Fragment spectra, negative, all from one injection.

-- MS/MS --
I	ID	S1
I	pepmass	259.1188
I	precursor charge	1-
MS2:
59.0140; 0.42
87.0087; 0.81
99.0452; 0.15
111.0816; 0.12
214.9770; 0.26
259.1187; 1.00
The ion is C12H19O6-. Retention 585 s. Energy setting: 28.
Peaks: 59.0140: C2H3O2-; 87.0087: C3H3O3-; 99.0452: C5H7O2-; 111.0816: C7H11O-; 259.1187: C12H19O6- precursor

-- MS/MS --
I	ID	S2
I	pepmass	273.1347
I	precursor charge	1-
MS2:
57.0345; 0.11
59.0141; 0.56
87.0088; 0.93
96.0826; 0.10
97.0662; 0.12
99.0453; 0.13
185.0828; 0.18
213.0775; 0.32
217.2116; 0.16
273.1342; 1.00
The ion is C13H21O6-. Retention 600 s. Energy setting: 28.
Peaks: 57.0345: C3H5O-; 59.0141: C2H3O2-; 87.0088: C3H3O3-; 97.0662: C6H9O-; 99.0453: C5H7O2-; 185.0828: C9H13O4- (C4H8O2 lost); 213.0775: C10H13O5- (C3H8O lost); 273.1342: C13H21O6- precursor

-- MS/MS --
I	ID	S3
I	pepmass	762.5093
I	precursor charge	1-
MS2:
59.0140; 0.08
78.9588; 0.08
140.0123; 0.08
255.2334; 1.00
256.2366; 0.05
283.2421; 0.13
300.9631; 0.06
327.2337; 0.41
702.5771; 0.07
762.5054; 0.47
Fragments are those of a phosphatidylethanolamine. Mass fits PE 16:0_22:6, C43H74NO8P, as [M-H]-. Retention 547 s. Energy setting: 28.
Peaks: 59.0140: C2H3O2-; 78.9588: O3P-; 140.0123: C2H7NO4P-; 255.2334: C16H31O2-; 327.2337: C22H31O2-; 762.5054: C43H73NO8P- precursor

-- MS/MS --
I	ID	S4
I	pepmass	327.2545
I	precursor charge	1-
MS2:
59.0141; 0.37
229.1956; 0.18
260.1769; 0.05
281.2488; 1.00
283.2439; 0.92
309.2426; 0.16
The ion is C19H35O4-. Retention 605 s. Energy setting: 28.
Peaks: 59.0141: C2H3O2-; 229.1956: C17H25- (C2H10O4 lost); 281.2488: C18H33O2- (CH2O2 lost); 309.2426: C19H33O3- (H2O lost)

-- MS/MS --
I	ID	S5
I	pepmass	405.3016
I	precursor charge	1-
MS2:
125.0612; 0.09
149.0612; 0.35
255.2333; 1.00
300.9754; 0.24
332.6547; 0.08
The ion is C25H41O4-. Retention 604 s. Energy setting: 28.
Peaks: 125.0612: C7H9O2-; 149.0612: C9H9O2-; 255.2333: C16H31O2-

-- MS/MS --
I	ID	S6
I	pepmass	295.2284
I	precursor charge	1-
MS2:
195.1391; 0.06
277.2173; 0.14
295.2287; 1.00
The ion is C18H31O3-. Retention 575 s. Energy setting: 28.
Peaks: 195.1391: C12H19O2-; 277.2173: C18H29O2- (H2O lost); 295.2287: C18H31O3- precursor

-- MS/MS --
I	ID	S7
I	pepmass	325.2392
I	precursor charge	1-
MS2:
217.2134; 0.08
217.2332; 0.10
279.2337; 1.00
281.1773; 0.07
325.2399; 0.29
The ion is C19H33O4-. Retention 605 s. Energy setting: 28.
Peaks: 279.2337: C18H31O2- (CH2O2 lost); 281.1773: C16H25O4- (C3H8 lost); 325.2399: C19H33O4- precursor

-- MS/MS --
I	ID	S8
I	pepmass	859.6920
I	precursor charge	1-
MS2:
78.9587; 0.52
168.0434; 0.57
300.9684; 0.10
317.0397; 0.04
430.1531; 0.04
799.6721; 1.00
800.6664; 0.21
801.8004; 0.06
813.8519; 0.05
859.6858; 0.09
Lipid: SM 42:1;O2 (C47H95N2O6P, [M+HCOO]-). Retention 572 s. Energy setting: 28.
Peaks: 78.9587: O3P-; 168.0434: C4H11NO4P-; 799.6721: C46H92N2O6P- (C2H4O2 lost); 859.6858: C48H96N2O8P- precursor

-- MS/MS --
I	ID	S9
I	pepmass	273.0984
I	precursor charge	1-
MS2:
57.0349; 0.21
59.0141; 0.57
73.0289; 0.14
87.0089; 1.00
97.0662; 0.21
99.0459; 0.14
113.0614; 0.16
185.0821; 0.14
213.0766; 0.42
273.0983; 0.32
The ion is C12H17O7-. Retention 598 s. Energy setting: 28.
Peaks: 57.0349: C3H5O-; 59.0141: C2H3O2-; 73.0289: C3H5O2-; 87.0089: C3H3O3-; 97.0662: C6H9O-; 99.0459: C5H7O2-; 113.0614: C6H9O2-; 185.0821: C9H13O4- (C3H4O3 lost); 213.0766: C10H13O5- (C2H4O2 lost); 273.0983: C12H17O7- precursor

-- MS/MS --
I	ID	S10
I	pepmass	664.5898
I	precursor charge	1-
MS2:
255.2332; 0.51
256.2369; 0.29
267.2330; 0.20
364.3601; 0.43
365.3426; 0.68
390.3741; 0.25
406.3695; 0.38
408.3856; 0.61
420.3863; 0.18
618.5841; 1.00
The ion is C41H78NO5-. Retention 561 s. Energy setting: 28.
Peaks: 255.2332: C16H31O2-; 267.2330: C17H31O2-; 364.3601: C24H46NO-; 365.3426: C24H45O2-; 390.3741: C26H48NO-; 406.3695: C26H48NO2-; 408.3856: C26H50NO2-; 420.3863: C27H50NO2-; 618.5841: C40H76NO3- (CH2O2 lost)

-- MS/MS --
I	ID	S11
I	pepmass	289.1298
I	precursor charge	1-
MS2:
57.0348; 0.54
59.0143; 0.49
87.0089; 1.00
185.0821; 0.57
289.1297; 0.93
The ion is C13H21O7-. Retention 604 s. Energy setting: 28.
Peaks: 57.0348: C3H5O-; 59.0143: C2H3O2-; 87.0089: C3H3O3-; 185.0821: C9H13O4-; 289.1297: C13H21O7- precursor

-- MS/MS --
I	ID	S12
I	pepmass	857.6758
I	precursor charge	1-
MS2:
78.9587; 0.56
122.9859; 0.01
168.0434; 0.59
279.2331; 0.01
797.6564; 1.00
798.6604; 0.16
Fragments are those of a sphingomyelin. Mass fits SM 42:2;O2, C47H93N2O6P, as [M+HCOO]-. Retention 547 s. Energy setting: 28.
Peaks: 78.9587: O3P-; 168.0434: C4H11NO4P-; 797.6564: C46H90N2O6P- (C2H4O2 lost)

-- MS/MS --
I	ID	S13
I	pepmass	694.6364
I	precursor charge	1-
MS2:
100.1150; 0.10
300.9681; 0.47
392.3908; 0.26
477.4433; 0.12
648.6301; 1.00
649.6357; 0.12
The ion is C43H84NO5-. Likely class: Sphingolipids. Retention 585 s. Energy setting: 28.
Peaks: 392.3908: C26H50NO-; 648.6301: C42H82NO3- (CH2O2 lost)

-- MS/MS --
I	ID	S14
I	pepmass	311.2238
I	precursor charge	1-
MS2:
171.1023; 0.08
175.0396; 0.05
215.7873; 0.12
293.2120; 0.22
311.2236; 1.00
C18H31O4-; most likely C18H32O4 as [M-H]-. No structure assigned. Likely class: Fatty Acyls. Retention 590 s. Energy setting: 28.
Peaks: 171.1023: C9H15O3-; 293.2120: C18H29O3- (H2O lost); 311.2236: C18H31O4- precursor

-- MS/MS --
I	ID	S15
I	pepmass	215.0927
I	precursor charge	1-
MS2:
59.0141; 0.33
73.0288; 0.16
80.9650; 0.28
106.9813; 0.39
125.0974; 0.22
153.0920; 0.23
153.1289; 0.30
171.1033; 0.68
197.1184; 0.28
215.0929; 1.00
The ion is C10H15O5-. Retention 605 s. Energy setting: 28.
Peaks: 59.0141: C2H3O2-; 73.0288: C3H5O2-; 125.0974: C8H13O- (C2H2O4 lost); 153.0920: C9H13O2- (CH2O3 lost); 171.1033: C9H15O3- (CO2 lost); 215.0929: C10H15O5- precursor

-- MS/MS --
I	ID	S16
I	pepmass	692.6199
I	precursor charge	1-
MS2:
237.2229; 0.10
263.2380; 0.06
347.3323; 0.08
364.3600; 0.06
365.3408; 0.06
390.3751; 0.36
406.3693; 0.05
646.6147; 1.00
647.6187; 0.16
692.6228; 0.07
The ion is C43H82NO5-. Likely class: Sphingolipids. Retention 561 s. Energy setting: 28.
Peaks: 237.2229: C16H29O-; 263.2380: C18H31O-; 347.3323: C24H43O-; 364.3600: C24H46NO-; 390.3751: C26H48NO-; 406.3693: C26H48NO2-; 646.6147: C42H80NO3- (CH2O2 lost); 692.6228: C43H82NO5- precursor

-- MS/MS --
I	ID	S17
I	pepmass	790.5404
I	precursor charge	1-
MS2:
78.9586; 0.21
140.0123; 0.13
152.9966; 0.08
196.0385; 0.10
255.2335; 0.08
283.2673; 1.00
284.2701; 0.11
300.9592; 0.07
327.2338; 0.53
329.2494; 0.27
[M-H]- of PE 40:6, C45H78NO8P (rule-based lipid annotation). Retention 539 s. Energy setting: 28.
Peaks: 78.9586: O3P-; 140.0123: C2H7NO4P-; 152.9966: C3H6O5P-; 196.0385: C5H11NO5P-; 255.2335: C16H31O2-; 327.2338: C22H31O2-; 329.2494: C22H33O2-

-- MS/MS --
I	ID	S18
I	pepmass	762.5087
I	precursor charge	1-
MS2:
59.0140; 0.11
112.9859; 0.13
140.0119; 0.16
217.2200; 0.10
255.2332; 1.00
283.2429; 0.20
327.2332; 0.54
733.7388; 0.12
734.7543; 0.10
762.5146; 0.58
Level 3: PE 16:0_22:6 | C43H74NO8P | [M-H]-. Retention 571 s. Energy setting: 28.
Peaks: 59.0140: C2H3O2-; 140.0119: C2H7NO4P-; 255.2332: C16H31O2-; 283.2429: C21H31-; 327.2332: C22H31O2-; 762.5146: C43H73NO8P- precursor

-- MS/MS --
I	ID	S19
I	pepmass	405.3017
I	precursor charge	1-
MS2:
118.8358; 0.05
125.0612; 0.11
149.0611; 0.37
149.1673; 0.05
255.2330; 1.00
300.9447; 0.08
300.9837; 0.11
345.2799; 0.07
The ion is C25H41O4-. Retention 587 s. Energy setting: 28.
Peaks: 125.0612: C7H9O2-; 149.0611: C9H9O2-; 255.2330: C16H31O2-; 345.2799: C23H37O2- (C2H4O2 lost)

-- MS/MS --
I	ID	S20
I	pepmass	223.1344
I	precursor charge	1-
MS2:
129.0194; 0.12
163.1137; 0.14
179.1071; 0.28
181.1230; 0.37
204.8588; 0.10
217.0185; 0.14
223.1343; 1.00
The ion is C13H19O3-. Retention 594 s. Energy setting: 28.
Peaks: 163.1137: C11H15O- (C2H4O2 lost); 179.1071: C11H15O2- (C2H4O lost); 181.1230: C11H17O2- (C2H2O lost); 223.1343: C13H19O3- precursor

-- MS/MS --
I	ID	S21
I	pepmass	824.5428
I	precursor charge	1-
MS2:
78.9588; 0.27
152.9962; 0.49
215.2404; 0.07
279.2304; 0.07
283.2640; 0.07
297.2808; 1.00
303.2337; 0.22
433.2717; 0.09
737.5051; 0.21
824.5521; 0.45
C45H79NO10P-; most likely C45H80NO10P as [M-H]-. No structure assigned. Likely class: Glycerophospholipids. Retention 525 s. Energy setting: 28.
Peaks: 78.9588: O3P-; 152.9962: C3H6O5P-; 283.2640: C18H35O2-; 297.2808: C19H37O2-; 303.2337: C20H31O2-; 433.2717: C22H42O6P-; 824.5521: C45H79NO10P- precursor

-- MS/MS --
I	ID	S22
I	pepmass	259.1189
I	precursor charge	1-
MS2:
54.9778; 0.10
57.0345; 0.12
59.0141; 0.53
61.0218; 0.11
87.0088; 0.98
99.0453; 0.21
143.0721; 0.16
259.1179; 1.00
The ion is C12H19O6-. Retention 602 s. Energy setting: 28.
Peaks: 57.0345: C3H5O-; 59.0141: C2H3O2-; 87.0088: C3H3O3-; 99.0453: C5H7O2-; 143.0721: C7H11O3-; 259.1179: C12H19O6- precursor

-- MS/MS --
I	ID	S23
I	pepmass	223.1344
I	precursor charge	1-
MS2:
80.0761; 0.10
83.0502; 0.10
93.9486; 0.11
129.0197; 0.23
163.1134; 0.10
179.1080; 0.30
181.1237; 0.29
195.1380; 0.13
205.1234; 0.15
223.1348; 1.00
The ion is C13H19O3-. Retention 603 s. Energy setting: 28.
Peaks: 83.0502: C5H7O-; 163.1134: C11H15O- (C2H4O2 lost); 179.1080: C11H15O2- (C2H4O lost); 181.1237: C11H17O2- (C2H2O lost); 205.1234: C13H17O2- (H2O lost); 223.1348: C13H19O3- precursor

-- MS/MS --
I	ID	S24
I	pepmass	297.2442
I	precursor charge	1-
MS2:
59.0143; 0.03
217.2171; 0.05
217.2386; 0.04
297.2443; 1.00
The ion is C18H33O3-. Retention 573 s. Energy setting: 28.
Peaks: 59.0143: C2H3O2-; 217.2171: C13H29O2- (C5H4O lost); 297.2443: C18H33O3- precursor

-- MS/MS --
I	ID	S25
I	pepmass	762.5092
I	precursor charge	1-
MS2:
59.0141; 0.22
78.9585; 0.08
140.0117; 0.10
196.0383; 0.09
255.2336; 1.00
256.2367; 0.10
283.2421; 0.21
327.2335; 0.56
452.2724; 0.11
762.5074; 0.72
PE 16:0_22:6, C43H74NO8P, [M-H]-; phosphatidylethanolamine by its class-specific fragments. Retention 588 s. Energy setting: 28.
Peaks: 59.0141: C2H3O2-; 78.9585: O3P-; 140.0117: C2H7NO4P-; 196.0383: C5H11NO5P-; 255.2336: C16H31O2-; 327.2335: C22H31O2-; 762.5074: C43H73NO8P- precursor

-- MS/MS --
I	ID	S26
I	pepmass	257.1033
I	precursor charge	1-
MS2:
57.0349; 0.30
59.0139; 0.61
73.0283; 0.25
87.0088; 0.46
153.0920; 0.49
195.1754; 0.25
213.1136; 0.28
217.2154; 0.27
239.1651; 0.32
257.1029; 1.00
The ion is C12H17O6-. Retention 607 s. Energy setting: 28.
Peaks: 57.0349: C3H5O-; 59.0139: C2H3O2-; 87.0088: C3H3O3-; 153.0920: C9H13O2-; 213.1136: C11H17O4- (CO2 lost); 257.1029: C12H17O6- precursor

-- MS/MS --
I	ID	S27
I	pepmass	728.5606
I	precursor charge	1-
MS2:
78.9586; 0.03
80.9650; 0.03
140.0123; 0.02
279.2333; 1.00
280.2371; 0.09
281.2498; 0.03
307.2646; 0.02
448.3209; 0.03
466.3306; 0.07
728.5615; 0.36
C41H79NO7P-; most likely C41H80NO7P as [M-H]-. No structure assigned. Retention 541 s. Energy setting: 28.
Peaks: 279.2333: C18H31O2-; 466.3306: C23H49NO6P-; 728.5615: C41H79NO7P- precursor

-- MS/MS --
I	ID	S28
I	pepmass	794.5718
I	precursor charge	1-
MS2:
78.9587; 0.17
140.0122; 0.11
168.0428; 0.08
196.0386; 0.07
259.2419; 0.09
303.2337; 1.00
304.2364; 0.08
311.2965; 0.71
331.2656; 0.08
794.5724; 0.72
phosphatidylethanolamine; PE 20:0_20:4; C45H82NO8P; [M-H]-. Retention 543 s. Energy setting: 28.
Peaks: 78.9587: O3P-; 140.0122: C2H7NO4P-; 168.0428: C4H11NO4P-; 196.0386: C5H11NO5P-; 303.2337: C20H31O2-; 311.2965: C20H39O2-; 331.2656: C22H35O2-; 794.5724: C45H81NO8P- precursor

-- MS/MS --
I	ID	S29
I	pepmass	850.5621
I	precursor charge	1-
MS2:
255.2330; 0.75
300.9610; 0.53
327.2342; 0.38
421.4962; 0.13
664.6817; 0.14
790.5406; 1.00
Lipid: PC 16:0_22:6 (C46H80NO8P, [M+HCOO]-). Retention 602 s. Energy setting: 28.
Peaks: 255.2330: C16H31O2-; 327.2342: C22H31O2-; 790.5406: C45H77NO8P- (C2H4O2 lost)

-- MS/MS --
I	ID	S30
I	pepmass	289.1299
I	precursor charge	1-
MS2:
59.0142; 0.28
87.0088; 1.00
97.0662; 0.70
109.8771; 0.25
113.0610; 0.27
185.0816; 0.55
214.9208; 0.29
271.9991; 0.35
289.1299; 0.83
The ion is C13H21O7-. Retention 595 s. Energy setting: 28.
Peaks: 59.0142: C2H3O2-; 87.0088: C3H3O3-; 97.0662: C6H9O-; 113.0610: C6H9O2-; 185.0816: C9H13O4-; 289.1299: C13H21O7- precursor

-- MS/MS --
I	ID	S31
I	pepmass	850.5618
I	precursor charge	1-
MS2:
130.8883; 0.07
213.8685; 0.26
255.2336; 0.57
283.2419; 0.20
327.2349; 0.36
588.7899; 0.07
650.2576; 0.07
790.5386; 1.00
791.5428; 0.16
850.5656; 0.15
Head-group and chain ions give phosphatidylcholine: PC 16:0_22:6, C46H80NO8P, [M+HCOO]-. Retention 587 s. Energy setting: 28.
Peaks: 255.2336: C16H31O2-; 790.5386: C45H77NO8P- (C2H4O2 lost); 850.5656: C47H81NO10P- precursor

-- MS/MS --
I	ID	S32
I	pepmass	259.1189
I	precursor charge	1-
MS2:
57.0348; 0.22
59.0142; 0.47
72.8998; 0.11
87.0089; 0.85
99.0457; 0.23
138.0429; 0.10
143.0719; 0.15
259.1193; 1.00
The ion is C12H19O6-. Retention 593 s. Energy setting: 28.
Peaks: 57.0348: C3H5O-; 59.0142: C2H3O2-; 87.0089: C3H3O3-; 99.0457: C5H7O2-; 143.0719: C7H11O3-; 259.1193: C12H19O6- precursor

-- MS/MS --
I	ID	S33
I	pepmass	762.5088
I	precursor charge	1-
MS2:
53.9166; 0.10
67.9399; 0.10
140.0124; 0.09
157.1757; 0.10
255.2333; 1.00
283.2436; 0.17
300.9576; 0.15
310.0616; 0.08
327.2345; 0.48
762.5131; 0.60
Lipid: PE 16:0_22:6 (C43H74NO8P, [M-H]-). Retention 606 s. Energy setting: 28.
Peaks: 140.0124: C2H7NO4P-; 255.2333: C16H31O2-; 283.2436: C21H31-; 327.2345: C22H31O2-; 762.5131: C43H73NO8P- precursor

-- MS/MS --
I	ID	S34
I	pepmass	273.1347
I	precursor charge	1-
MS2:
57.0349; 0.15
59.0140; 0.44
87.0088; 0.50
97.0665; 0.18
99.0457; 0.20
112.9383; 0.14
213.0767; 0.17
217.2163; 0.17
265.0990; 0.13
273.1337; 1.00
The ion is C13H21O6-. Retention 590 s. Energy setting: 28.
Peaks: 57.0349: C3H5O-; 59.0140: C2H3O2-; 87.0088: C3H3O3-; 97.0665: C6H9O-; 99.0457: C5H7O2-; 213.0767: C10H13O5- (C3H8O lost); 273.1337: C13H21O6- precursor

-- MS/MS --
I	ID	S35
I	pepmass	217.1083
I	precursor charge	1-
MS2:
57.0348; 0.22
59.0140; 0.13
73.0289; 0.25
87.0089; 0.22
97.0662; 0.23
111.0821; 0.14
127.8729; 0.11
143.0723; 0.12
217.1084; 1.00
The ion is C10H17O5-. Retention 604 s. Energy setting: 28.
Peaks: 57.0348: C3H5O-; 59.0140: C2H3O2-; 73.0289: C3H5O2-; 87.0089: C3H3O3-; 97.0662: C6H9O-; 111.0821: C7H11O-; 143.0723: C7H11O3- (C3H6O2 lost); 217.1084: C10H17O5- precursor

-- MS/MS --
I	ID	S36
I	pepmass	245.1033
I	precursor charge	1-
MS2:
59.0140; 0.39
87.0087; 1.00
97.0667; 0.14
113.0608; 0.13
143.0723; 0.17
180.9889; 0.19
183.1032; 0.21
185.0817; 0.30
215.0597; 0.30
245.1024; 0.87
The ion is C11H17O6-. Retention 599 s. Energy setting: 28.
Peaks: 59.0140: C2H3O2-; 87.0087: C3H3O3-; 97.0667: C6H9O-; 113.0608: C6H9O2-; 143.0723: C7H11O3-; 183.1032: C10H15O3- (CH2O3 lost); 185.0817: C9H13O4- (C2H4O2 lost); 245.1024: C11H17O6- precursor

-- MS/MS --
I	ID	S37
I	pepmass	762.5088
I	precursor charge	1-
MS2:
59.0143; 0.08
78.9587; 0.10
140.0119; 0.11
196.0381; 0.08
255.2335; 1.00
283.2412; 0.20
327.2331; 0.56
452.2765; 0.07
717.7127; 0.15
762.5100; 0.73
Fragments are those of a phosphatidylethanolamine. Mass fits PE 16:0_22:6, C43H74NO8P, as [M-H]-. Retention 557 s. Energy setting: 28.
Peaks: 59.0143: C2H3O2-; 78.9587: O3P-; 140.0119: C2H7NO4P-; 196.0381: C5H11NO5P-; 255.2335: C16H31O2-; 327.2331: C22H31O2-; 762.5100: C43H73NO8P- precursor

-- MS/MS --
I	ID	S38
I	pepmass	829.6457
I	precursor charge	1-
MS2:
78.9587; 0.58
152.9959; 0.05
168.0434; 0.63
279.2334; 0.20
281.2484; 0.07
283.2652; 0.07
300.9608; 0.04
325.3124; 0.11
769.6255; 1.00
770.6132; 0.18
sphingomyelin; SM 40:2;O2; C45H89N2O6P; [M+HCOO]-. Sum composition; the individual chains are not resolved. Retention 545 s. Energy setting: 28.
Peaks: 78.9587: O3P-; 152.9959: C3H6O5P-; 168.0434: C4H11NO4P-; 279.2334: C18H31O2-; 281.2484: C18H33O2-; 283.2652: C18H35O2-; 325.3124: C21H41O2-; 769.6255: C44H86N2O6P- (C2H4O2 lost)

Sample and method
Organism: Mus musculus
Acquired on: Thermo Q Exactive HF hybrid Orbitrap
Material: liver
Medium: standard chow diet
Project: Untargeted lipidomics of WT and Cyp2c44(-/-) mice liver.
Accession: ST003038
